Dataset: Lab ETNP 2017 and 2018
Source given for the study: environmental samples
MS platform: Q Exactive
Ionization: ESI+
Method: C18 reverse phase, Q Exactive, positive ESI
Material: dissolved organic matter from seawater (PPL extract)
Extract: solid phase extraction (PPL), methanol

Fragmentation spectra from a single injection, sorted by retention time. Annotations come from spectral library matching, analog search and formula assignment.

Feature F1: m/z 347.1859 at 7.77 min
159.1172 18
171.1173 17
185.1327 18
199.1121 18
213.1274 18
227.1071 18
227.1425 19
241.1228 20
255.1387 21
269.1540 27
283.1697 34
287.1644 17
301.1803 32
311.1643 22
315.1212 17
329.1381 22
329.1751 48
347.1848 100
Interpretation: The ion is C20H27O5+.
Peaks: 347.1848 C20H27O5+ (precursor) | 329.1751 C20H25O4+ | 311.1643 C20H23O3+ | 301.1803 C19H25O3+ | 287.1644 C18H23O3+ | 283.1697 C19H23O2+ | 269.1540 C18H21O2+ | 255.1387 C17H19O2+ | 241.1228 C16H17O2+ | 227.1425 C16H19O+ | 227.1071 C15H15O2+ | 213.1274 C15H17O+ | 199.1121 C14H15O+ | 185.1327 C14H17+ | 171.1173 C13H15+ | 159.1172 C12H15+

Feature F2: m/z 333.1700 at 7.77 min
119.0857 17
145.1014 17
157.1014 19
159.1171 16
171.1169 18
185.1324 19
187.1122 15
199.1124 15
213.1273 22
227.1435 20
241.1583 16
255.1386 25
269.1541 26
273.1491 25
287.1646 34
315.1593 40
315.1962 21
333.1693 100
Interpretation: The ion is C19H25O5+.
Peaks: 333.1693 C19H25O5+ (precursor) | 315.1593 C19H23O4+ | 287.1646 C18H23O3+ | 273.1491 C17H21O3+ | 269.1541 C18H21O2+ | 255.1386 C17H19O2+ | 241.1583 C17H21O+ | 227.1435 C16H19O+ | 213.1273 C15H17O+ | 199.1124 C14H15O+ | 187.1122 C13H15O+ | 185.1324 C14H17+ | 171.1169 C13H15+ | 159.1171 C12H15+ | 157.1014 C12H13+ | 145.1014 C11H13+ | 119.0857 C9H11+

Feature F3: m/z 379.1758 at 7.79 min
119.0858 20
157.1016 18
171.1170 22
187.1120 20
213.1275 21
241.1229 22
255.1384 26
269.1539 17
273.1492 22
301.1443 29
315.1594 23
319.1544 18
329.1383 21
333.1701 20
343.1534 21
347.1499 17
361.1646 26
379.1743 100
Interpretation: Ion C20H27O7+, likely [M+H]+ of C20H26O7; structure open.
Peaks: 379.1743 C20H27O7+ (precursor) | 361.1646 C20H25O6+ | 347.1499 C19H23O6+ | 343.1534 C20H23O5+ | 333.1701 C19H25O5+ | 329.1383 C19H21O5+ | 319.1544 C18H23O5+ | 315.1594 C19H23O4+ | 301.1443 C18H21O4+ | 273.1492 C17H21O3+ | 269.1539 C18H21O2+ | 255.1384 C17H19O2+ | 241.1229 C16H17O2+ | 213.1275 C15H17O+ | 187.1120 C13H15O+ | 171.1170 C13H15+ | 157.1016 C12H13+ | 119.0858 C9H11+

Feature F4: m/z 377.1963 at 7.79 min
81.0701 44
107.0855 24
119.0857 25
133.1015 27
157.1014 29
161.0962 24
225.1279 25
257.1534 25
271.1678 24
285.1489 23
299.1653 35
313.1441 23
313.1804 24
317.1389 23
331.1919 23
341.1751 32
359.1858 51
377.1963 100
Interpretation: Ion C21H29O6+, likely [M+H]+ of C21H28O6; structure open.
Peaks: 377.1963 C21H29O6+ (precursor) | 359.1858 C21H27O5+ | 341.1751 C21H25O4+ | 331.1919 C20H27O4+ | 317.1389 C18H21O5+ | 313.1804 C20H25O3+ | 313.1441 C19H21O4+ | 299.1653 C19H23O3+ | 285.1489 C18H21O3+ | 257.1534 C17H21O2+ | 225.1279 C16H17O+ | 161.0962 C11H13O+ | 157.1014 C12H13+ | 133.1015 C10H13+ | 119.0857 C9H11+ | 107.0855 C8H11+ | 81.0701 C6H9+

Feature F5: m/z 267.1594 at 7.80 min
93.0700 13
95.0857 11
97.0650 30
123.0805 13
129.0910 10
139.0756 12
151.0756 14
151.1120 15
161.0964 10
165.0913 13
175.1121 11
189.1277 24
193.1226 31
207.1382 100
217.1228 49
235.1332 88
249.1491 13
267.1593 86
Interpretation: The ion is C15H23O4+.
Peaks: 267.1593 C15H23O4+ (precursor) | 249.1491 C15H21O3+ | 235.1332 C14H19O3+ | 217.1228 C14H17O2+ | 207.1382 C13H19O2+ | 193.1226 C12H17O2+ | 189.1277 C13H17O+ | 175.1121 C12H15O+ | 165.0913 C10H13O2+ | 161.0964 C11H13O+ | 151.1120 C10H15O+ | 151.0756 C9H11O2+ | 139.0756 C8H11O2+ | 129.0910 C7H13O2+ | 123.0805 C8H11O+ | 97.0650 C6H9O+ | 95.0857 C7H11+ | 93.0700 C7H9+

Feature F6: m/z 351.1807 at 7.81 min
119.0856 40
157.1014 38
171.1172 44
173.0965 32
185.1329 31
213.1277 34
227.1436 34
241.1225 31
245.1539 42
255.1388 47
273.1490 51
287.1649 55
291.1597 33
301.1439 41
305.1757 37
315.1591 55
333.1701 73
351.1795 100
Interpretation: Ion C19H27O6+, likely [M+H]+ of C19H26O6; structure open.
Peaks: 351.1795 C19H27O6+ (precursor) | 333.1701 C19H25O5+ | 315.1591 C19H23O4+ | 305.1757 C18H25O4+ | 301.1439 C18H21O4+ | 291.1597 C17H23O4+ | 287.1649 C18H23O3+ | 273.1490 C17H21O3+ | 255.1388 C17H19O2+ | 245.1539 C16H21O2+ | 241.1225 C16H17O2+ | 227.1436 C16H19O+ | 213.1277 C15H17O+ | 185.1329 C14H17+ | 173.0965 C12H13O+ | 171.1172 C13H15+ | 157.1014 C12H13+ | 119.0856 C9H11+

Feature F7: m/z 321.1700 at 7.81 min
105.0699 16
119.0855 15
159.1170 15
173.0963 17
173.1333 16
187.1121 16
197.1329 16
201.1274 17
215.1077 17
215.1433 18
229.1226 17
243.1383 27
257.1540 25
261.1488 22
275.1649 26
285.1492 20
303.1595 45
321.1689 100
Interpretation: Ion C18H25O5+, likely [M+H]+ of C18H24O5; structure open.
Peaks: 321.1689 C18H25O5+ (precursor) | 303.1595 C18H23O4+ | 285.1492 C18H21O3+ | 275.1649 C17H23O3+ | 261.1488 C16H21O3+ | 257.1540 C17H21O2+ | 243.1383 C16H19O2+ | 229.1226 C15H17O2+ | 215.1433 C15H19O+ | 215.1077 C14H15O2+ | 201.1274 C14H17O+ | 197.1329 C15H17+ | 187.1121 C13H15O+ | 173.1333 C13H17+ | 173.0963 C12H13O+ | 159.1170 C12H15+ | 119.0855 C9H11+ | 105.0699 C8H9+

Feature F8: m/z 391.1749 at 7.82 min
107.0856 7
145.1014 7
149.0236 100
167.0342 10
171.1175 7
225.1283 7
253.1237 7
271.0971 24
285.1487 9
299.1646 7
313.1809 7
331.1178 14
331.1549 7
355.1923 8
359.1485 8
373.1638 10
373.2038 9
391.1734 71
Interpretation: Ion C21H27O7+, likely [M+H]+ of C21H26O7; structure open.
Peaks: 391.1734 C21H27O7+ (precursor) | 373.1638 C21H25O6+ | 359.1485 C20H23O6+ | 331.1549 C19H23O5+ | 331.1178 C18H19O6+ | 313.1809 C20H25O3+ | 299.1646 C19H23O3+ | 285.1487 C18H21O3+ | 271.0971 C16H15O4+ | 225.1283 C16H17O+ | 171.1175 C13H15+ | 167.0342 C8H7O4+ | 149.0236 C8H5O3+ | 145.1014 C11H13+ | 107.0856 C8H11+

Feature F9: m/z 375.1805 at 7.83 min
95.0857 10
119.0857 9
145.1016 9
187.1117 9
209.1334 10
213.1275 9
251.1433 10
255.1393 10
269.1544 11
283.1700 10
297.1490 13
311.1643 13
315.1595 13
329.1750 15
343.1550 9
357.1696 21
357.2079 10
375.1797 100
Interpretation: The ion is C21H27O6+.
Peaks: 375.1797 C21H27O6+ (precursor) | 357.1696 C21H25O5+ | 343.1550 C20H23O5+ | 329.1750 C20H25O4+ | 315.1595 C19H23O4+ | 311.1643 C20H23O3+ | 297.1490 C19H21O3+ | 283.1700 C19H23O2+ | 269.1544 C18H21O2+ | 255.1393 C17H19O2+ | 251.1433 C18H19O+ | 213.1275 C15H17O+ | 209.1334 C16H17+ | 187.1117 C13H15O+ | 145.1016 C11H13+ | 119.0857 C9H11+ | 95.0857 C7H11+

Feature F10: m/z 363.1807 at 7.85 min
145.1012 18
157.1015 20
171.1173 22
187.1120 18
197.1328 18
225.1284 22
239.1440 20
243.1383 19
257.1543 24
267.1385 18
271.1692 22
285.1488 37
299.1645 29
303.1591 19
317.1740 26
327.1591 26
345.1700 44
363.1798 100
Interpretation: Ion C20H27O6+, likely [M+H]+ of C20H26O6; structure open.
Peaks: 363.1798 C20H27O6+ (precursor) | 345.1700 C20H25O5+ | 327.1591 C20H23O4+ | 303.1591 C18H23O4+ | 299.1645 C19H23O3+ | 285.1488 C18H21O3+ | 271.1692 C18H23O2+ | 267.1385 C18H19O2+ | 257.1543 C17H21O2+ | 243.1383 C16H19O2+ | 239.1440 C17H19O+ | 225.1284 C16H17O+ | 197.1328 C15H17+ | 187.1120 C13H15O+ | 171.1173 C13H15+ | 157.1015 C12H13+ | 145.1012 C11H13+

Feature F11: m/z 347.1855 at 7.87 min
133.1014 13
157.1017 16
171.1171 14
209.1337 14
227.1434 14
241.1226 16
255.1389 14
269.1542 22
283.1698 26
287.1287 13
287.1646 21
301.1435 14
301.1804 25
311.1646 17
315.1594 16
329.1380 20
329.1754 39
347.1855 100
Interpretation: The ion is C20H27O5+.
Peaks: 347.1855 C20H27O5+ (precursor) | 329.1754 C20H25O4+ | 315.1594 C19H23O4+ | 311.1646 C20H23O3+ | 301.1804 C19H25O3+ | 301.1435 C18H21O4+ | 287.1646 C18H23O3+ | 287.1287 C17H19O4+ | 283.1698 C19H23O2+ | 269.1542 C18H21O2+ | 255.1389 C17H19O2+ | 241.1226 C16H17O2+ | 227.1434 C16H19O+ | 209.1337 C16H17+ | 171.1171 C13H15+ | 157.1017 C12H13+ | 133.1014 C10H13+

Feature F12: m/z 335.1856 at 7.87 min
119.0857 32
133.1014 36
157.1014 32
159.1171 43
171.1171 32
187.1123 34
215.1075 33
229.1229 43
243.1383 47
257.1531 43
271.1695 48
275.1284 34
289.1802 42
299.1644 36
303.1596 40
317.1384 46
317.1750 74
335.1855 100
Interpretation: The ion is C19H27O5+.
Peaks: 335.1855 C19H27O5+ (precursor) | 317.1750 C19H25O4+ | 303.1596 C18H23O4+ | 299.1644 C19H23O3+ | 289.1802 C18H25O3+ | 275.1284 C16H19O4+ | 271.1695 C18H23O2+ | 257.1531 C17H21O2+ | 243.1383 C16H19O2+ | 229.1229 C15H17O2+ | 215.1075 C14H15O2+ | 187.1123 C13H15O+ | 171.1171 C13H15+ | 159.1171 C12H15+ | 157.1014 C12H13+ | 133.1014 C10H13+ | 119.0857 C9H11+

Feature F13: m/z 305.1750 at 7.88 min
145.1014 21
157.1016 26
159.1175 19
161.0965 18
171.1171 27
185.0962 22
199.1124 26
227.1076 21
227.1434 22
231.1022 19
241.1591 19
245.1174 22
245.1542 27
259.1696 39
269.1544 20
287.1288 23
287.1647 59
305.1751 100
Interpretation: The ion is C18H25O4+.
Peaks: 305.1751 C18H25O4+ (precursor) | 287.1647 C18H23O3+ | 269.1544 C18H21O2+ | 259.1696 C17H23O2+ | 245.1542 C16H21O2+ | 245.1174 C15H17O3+ | 241.1591 C17H21O+ | 231.1022 C14H15O3+ | 227.1434 C16H19O+ | 227.1076 C15H15O2+ | 199.1124 C14H15O+ | 185.0962 C13H13O+ | 171.1171 C13H15+ | 161.0965 C11H13O+ | 159.1175 C12H15+ | 157.1016 C12H13+ | 145.1014 C11H13+

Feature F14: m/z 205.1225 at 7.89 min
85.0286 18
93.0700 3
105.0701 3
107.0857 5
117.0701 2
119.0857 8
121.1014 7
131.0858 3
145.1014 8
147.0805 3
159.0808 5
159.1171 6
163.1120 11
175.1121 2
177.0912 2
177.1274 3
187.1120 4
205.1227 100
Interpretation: The ion is C13H17O2+.
Peaks: 205.1227 C13H17O2+ (precursor) | 187.1120 C13H15O+ | 177.1274 C12H17O+ | 177.0912 C11H13O2+ | 175.1121 C12H15O+ | 163.1120 C11H15O+ | 159.1171 C12H15+ | 159.0808 C11H11O+ | 147.0805 C10H11O+ | 145.1014 C11H13+ | 131.0858 C10H11+ | 121.1014 C9H13+ | 119.0857 C9H11+ | 117.0701 C9H9+ | 107.0857 C8H11+ | 105.0701 C8H9+ | 93.0700 C7H9+ | 85.0286 C4H5O2+

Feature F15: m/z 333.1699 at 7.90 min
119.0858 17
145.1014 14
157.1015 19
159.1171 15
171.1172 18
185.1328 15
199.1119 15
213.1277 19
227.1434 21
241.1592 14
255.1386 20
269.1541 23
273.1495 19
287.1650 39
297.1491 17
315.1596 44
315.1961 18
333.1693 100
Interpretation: The ion is C19H25O5+.
Peaks: 333.1693 C19H25O5+ (precursor) | 315.1596 C19H23O4+ | 297.1491 C19H21O3+ | 287.1650 C18H23O3+ | 273.1495 C17H21O3+ | 269.1541 C18H21O2+ | 255.1386 C17H19O2+ | 241.1592 C17H21O+ | 227.1434 C16H19O+ | 213.1277 C15H17O+ | 199.1119 C14H15O+ | 185.1328 C14H17+ | 171.1172 C13H15+ | 159.1171 C12H15+ | 157.1015 C12H13+ | 145.1014 C11H13+ | 119.0858 C9H11+

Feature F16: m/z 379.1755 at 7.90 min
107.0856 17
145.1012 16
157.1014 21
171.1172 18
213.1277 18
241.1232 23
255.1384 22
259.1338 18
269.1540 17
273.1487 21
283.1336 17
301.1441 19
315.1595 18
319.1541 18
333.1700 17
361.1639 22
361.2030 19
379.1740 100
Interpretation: Ion C20H27O7+, likely [M+H]+ of C20H26O7; structure open.
Peaks: 379.1740 C20H27O7+ (precursor) | 361.1639 C20H25O6+ | 333.1700 C19H25O5+ | 319.1541 C18H23O5+ | 315.1595 C19H23O4+ | 301.1441 C18H21O4+ | 283.1336 C18H19O3+ | 273.1487 C17H21O3+ | 269.1540 C18H21O2+ | 259.1338 C16H19O3+ | 255.1384 C17H19O2+ | 241.1232 C16H17O2+ | 213.1277 C15H17O+ | 171.1172 C13H15+ | 157.1014 C12H13+ | 145.1012 C11H13+ | 107.0856 C8H11+

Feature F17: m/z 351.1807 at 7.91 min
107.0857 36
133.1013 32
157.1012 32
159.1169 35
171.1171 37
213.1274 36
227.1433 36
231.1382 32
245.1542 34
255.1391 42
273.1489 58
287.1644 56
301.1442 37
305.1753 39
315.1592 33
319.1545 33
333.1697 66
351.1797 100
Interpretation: Ion C19H27O6+, likely [M+H]+ of C19H26O6; structure open.
Peaks: 351.1797 C19H27O6+ (precursor) | 333.1697 C19H25O5+ | 319.1545 C18H23O5+ | 315.1592 C19H23O4+ | 305.1753 C18H25O4+ | 301.1442 C18H21O4+ | 287.1644 C18H23O3+ | 273.1489 C17H21O3+ | 255.1391 C17H19O2+ | 245.1542 C16H21O2+ | 231.1382 C15H19O2+ | 227.1433 C16H19O+ | 213.1274 C15H17O+ | 171.1171 C13H15+ | 159.1169 C12H15+ | 157.1012 C12H13+ | 133.1013 C10H13+ | 107.0857 C8H11+

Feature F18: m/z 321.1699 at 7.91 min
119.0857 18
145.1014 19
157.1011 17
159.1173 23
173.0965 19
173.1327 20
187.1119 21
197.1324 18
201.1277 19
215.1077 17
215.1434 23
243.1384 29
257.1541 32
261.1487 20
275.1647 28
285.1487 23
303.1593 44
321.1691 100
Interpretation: Ion C18H25O5+, likely [M+H]+ of C18H24O5; structure open.
Peaks: 321.1691 C18H25O5+ (precursor) | 303.1593 C18H23O4+ | 285.1487 C18H21O3+ | 275.1647 C17H23O3+ | 261.1487 C16H21O3+ | 257.1541 C17H21O2+ | 243.1384 C16H19O2+ | 215.1434 C15H19O+ | 215.1077 C14H15O2+ | 201.1277 C14H17O+ | 197.1324 C15H17+ | 187.1119 C13H15O+ | 173.1327 C13H17+ | 173.0965 C12H13O+ | 159.1173 C12H15+ | 157.1011 C12H13+ | 145.1014 C11H13+ | 119.0857 C9H11+

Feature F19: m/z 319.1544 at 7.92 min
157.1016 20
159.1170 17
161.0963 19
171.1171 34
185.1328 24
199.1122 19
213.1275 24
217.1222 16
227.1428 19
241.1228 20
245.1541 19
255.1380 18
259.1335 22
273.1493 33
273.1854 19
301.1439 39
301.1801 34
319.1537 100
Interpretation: The ion is C18H23O5+.
Peaks: 319.1537 C18H23O5+ (precursor) | 301.1439 C18H21O4+ | 273.1493 C17H21O3+ | 259.1335 C16H19O3+ | 255.1380 C17H19O2+ | 245.1541 C16H21O2+ | 241.1228 C16H17O2+ | 227.1428 C16H19O+ | 217.1222 C14H17O2+ | 213.1275 C15H17O+ | 199.1122 C14H15O+ | 185.1328 C14H17+ | 171.1171 C13H15+ | 161.0963 C11H13O+ | 159.1170 C12H15+ | 157.1016 C12H13+

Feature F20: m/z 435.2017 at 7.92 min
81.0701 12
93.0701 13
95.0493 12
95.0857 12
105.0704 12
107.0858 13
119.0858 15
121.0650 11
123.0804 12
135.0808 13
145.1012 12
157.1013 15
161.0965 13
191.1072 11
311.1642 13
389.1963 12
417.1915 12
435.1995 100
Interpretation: Ion C23H31O8+, likely [M+H]+ of C23H30O8; structure open.
Peaks: 435.1995 C23H31O8+ (precursor) | 417.1915 C23H29O7+ | 389.1963 C22H29O6+ | 311.1642 C20H23O3+ | 191.1072 C12H15O2+ | 161.0965 C11H13O+ | 157.1013 C12H13+ | 145.1012 C11H13+ | 135.0808 C9H11O+ | 123.0804 C8H11O+ | 121.0650 C8H9O+ | 119.0858 C9H11+ | 107.0858 C8H11+ | 105.0704 C8H9+ | 95.0857 C7H11+ | 95.0493 C6H7O+ | 93.0701 C7H9+ | 81.0701 C6H9+

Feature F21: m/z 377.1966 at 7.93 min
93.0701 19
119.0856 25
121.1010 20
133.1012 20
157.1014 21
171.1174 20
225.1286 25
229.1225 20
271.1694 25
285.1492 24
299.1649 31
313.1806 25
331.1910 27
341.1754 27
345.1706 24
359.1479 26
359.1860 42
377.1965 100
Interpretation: Ion C21H29O6+, likely [M+H]+ of C21H28O6; structure open.
Peaks: 377.1965 C21H29O6+ (precursor) | 359.1860 C21H27O5+ | 345.1706 C20H25O5+ | 341.1754 C21H25O4+ | 331.1910 C20H27O4+ | 313.1806 C20H25O3+ | 299.1649 C19H23O3+ | 285.1492 C18H21O3+ | 271.1694 C18H23O2+ | 229.1225 C15H17O2+ | 225.1286 C16H17O+ | 171.1174 C13H15+ | 157.1014 C12H13+ | 133.1012 C10H13+ | 121.1010 C9H13+ | 119.0856 C9H11+ | 93.0701 C7H9+

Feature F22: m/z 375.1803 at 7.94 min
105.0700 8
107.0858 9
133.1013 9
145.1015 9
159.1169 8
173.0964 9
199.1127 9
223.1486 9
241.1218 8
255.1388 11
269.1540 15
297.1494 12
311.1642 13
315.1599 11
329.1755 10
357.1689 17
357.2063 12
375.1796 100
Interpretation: The ion is C21H27O6+.
Peaks: 375.1796 C21H27O6+ (precursor) | 357.1689 C21H25O5+ | 329.1755 C20H25O4+ | 315.1599 C19H23O4+ | 311.1642 C20H23O3+ | 297.1494 C19H21O3+ | 269.1540 C18H21O2+ | 255.1388 C17H19O2+ | 241.1218 C16H17O2+ | 223.1486 C17H19+ | 199.1127 C14H15O+ | 173.0964 C12H13O+ | 159.1169 C12H15+ | 145.1015 C11H13+ | 133.1013 C10H13+ | 107.0858 C8H11+ | 105.0700 C8H9+

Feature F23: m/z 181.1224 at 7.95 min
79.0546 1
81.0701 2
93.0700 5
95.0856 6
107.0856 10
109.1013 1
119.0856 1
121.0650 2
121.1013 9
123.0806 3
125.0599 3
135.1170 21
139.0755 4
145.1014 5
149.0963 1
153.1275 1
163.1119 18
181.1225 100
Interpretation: Dihydroactinidiolide, C11H16O2, [M+H]+, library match (level 2). SMILES CC1(C)CCCC2(C)OC(=O)C=C12. Compound class: Organoheterocyclic compounds > Benzofurans.
Peaks: 181.1225 C11H17O2+ (precursor) | 163.1119 C11H15O+ | 153.1275 C10H17O+ | 145.1014 C11H13+ | 139.0755 C8H11O2+ | 135.1170 C10H15+ | 125.0599 C7H9O2+ | 123.0806 C8H11O+ | 121.1013 C9H13+ | 121.0650 C8H9O+ | 119.0856 C9H11+ | 109.1013 C8H13+ | 107.0856 C8H11+ | 95.0856 C7H11+ | 93.0700 C7H9+ | 81.0701 C6H9+ | 79.0546 C6H7+

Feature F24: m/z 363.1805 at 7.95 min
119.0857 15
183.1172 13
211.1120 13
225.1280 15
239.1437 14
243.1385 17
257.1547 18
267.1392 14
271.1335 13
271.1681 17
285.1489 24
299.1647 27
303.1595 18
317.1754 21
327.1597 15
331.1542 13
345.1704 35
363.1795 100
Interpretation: Ion C20H27O6+, likely [M+H]+ of C20H26O6; structure open.
Peaks: 363.1795 C20H27O6+ (precursor) | 345.1704 C20H25O5+ | 331.1542 C19H23O5+ | 327.1597 C20H23O4+ | 317.1754 C19H25O4+ | 303.1595 C18H23O4+ | 299.1647 C19H23O3+ | 285.1489 C18H21O3+ | 271.1335 C17H19O3+ | 267.1392 C18H19O2+ | 257.1547 C17H21O2+ | 243.1385 C16H19O2+ | 239.1437 C17H19O+ | 225.1280 C16H17O+ | 211.1120 C15H15O+ | 183.1172 C14H15+ | 119.0857 C9H11+

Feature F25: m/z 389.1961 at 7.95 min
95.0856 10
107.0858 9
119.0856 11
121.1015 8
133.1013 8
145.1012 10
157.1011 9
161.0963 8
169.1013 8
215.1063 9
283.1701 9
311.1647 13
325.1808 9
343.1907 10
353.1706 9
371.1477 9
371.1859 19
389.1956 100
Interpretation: The ion is C22H29O6+.
Peaks: 389.1956 C22H29O6+ (precursor) | 371.1859 C22H27O5+ | 343.1907 C21H27O4+ | 325.1808 C21H25O3+ | 311.1647 C20H23O3+ | 283.1701 C19H23O2+ | 215.1063 C14H15O2+ | 169.1013 C13H13+ | 161.0963 C11H13O+ | 157.1011 C12H13+ | 145.1012 C11H13+ | 133.1013 C10H13+ | 121.1015 C9H13+ | 119.0856 C9H11+ | 107.0858 C8H11+ | 95.0856 C7H11+

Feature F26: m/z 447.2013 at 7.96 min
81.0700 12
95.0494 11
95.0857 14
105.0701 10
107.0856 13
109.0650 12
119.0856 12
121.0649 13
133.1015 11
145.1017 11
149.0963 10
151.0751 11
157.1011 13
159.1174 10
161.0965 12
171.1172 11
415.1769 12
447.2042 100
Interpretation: Tentative composition C24H31O8+.
Peaks: 447.2042 C24H31O8+ (precursor) | 415.1769 C23H27O7+ | 171.1172 C13H15+ | 161.0965 C11H13O+ | 159.1174 C12H15+ | 157.1011 C12H13+ | 151.0751 C9H11O2+ | 149.0963 C10H13O+ | 145.1017 C11H13+ | 133.1015 C10H13+ | 121.0649 C8H9O+ | 119.0856 C9H11+ | 109.0650 C7H9O+ | 107.0856 C8H11+ | 105.0701 C8H9+ | 95.0857 C7H11+ | 95.0494 C6H7O+ | 81.0700 C6H9+

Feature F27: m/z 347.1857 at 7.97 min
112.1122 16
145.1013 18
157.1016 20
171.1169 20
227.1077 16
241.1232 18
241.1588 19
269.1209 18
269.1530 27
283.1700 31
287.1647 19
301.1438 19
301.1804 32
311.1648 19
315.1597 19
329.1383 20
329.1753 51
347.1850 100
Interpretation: The ion is C20H27O5+.
Peaks: 347.1850 C20H27O5+ (precursor) | 329.1753 C20H25O4+ | 315.1597 C19H23O4+ | 311.1648 C20H23O3+ | 301.1804 C19H25O3+ | 301.1438 C18H21O4+ | 287.1647 C18H23O3+ | 283.1700 C19H23O2+ | 269.1530 C18H21O2+ | 241.1588 C17H21O+ | 241.1232 C16H17O2+ | 227.1077 C15H15O2+ | 171.1169 C13H15+ | 157.1016 C12H13+ | 145.1013 C11H13+

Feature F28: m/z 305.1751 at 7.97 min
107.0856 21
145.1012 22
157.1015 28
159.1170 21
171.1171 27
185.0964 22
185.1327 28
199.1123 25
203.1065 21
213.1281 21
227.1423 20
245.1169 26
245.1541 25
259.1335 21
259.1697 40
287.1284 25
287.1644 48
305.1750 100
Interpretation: The ion is C18H25O4+.
Peaks: 305.1750 C18H25O4+ (precursor) | 287.1644 C18H23O3+ | 259.1697 C17H23O2+ | 259.1335 C16H19O3+ | 245.1541 C16H21O2+ | 245.1169 C15H17O3+ | 213.1281 C15H17O+ | 203.1065 C13H15O2+ | 199.1123 C14H15O+ | 185.1327 C14H17+ | 185.0964 C13H13O+ | 171.1171 C13H15+ | 159.1170 C12H15+ | 157.1015 C12H13+ | 145.1012 C11H13+ | 107.0856 C8H11+

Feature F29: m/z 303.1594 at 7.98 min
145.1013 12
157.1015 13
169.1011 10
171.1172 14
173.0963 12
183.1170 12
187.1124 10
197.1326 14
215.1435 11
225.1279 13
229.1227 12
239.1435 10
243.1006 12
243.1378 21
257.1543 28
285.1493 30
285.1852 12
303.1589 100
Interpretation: The ion is C18H23O4+.
Peaks: 303.1589 C18H23O4+ (precursor) | 285.1493 C18H21O3+ | 257.1543 C17H21O2+ | 243.1378 C16H19O2+ | 239.1435 C17H19O+ | 229.1227 C15H17O2+ | 225.1279 C16H17O+ | 215.1435 C15H19O+ | 197.1326 C15H17+ | 187.1124 C13H15O+ | 183.1170 C14H15+ | 173.0963 C12H13O+ | 171.1172 C13H15+ | 169.1011 C13H13+ | 157.1015 C12H13+ | 145.1013 C11H13+
